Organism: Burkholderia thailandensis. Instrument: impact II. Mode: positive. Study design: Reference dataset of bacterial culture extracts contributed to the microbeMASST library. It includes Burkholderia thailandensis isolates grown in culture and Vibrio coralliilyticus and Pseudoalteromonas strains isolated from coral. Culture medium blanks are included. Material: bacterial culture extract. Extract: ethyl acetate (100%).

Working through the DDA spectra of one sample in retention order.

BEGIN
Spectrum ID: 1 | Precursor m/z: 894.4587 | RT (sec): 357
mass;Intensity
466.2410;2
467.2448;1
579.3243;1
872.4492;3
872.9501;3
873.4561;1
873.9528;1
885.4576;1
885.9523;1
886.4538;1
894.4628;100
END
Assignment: Unassigned.

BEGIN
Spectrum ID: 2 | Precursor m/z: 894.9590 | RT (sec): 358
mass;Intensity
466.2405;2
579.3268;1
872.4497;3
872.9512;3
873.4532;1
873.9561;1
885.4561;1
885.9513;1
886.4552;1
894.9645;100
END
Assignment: Unknown.

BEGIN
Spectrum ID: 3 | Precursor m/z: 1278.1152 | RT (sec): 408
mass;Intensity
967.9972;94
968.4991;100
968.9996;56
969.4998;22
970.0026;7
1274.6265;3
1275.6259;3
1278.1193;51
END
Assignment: No confident match or formula.
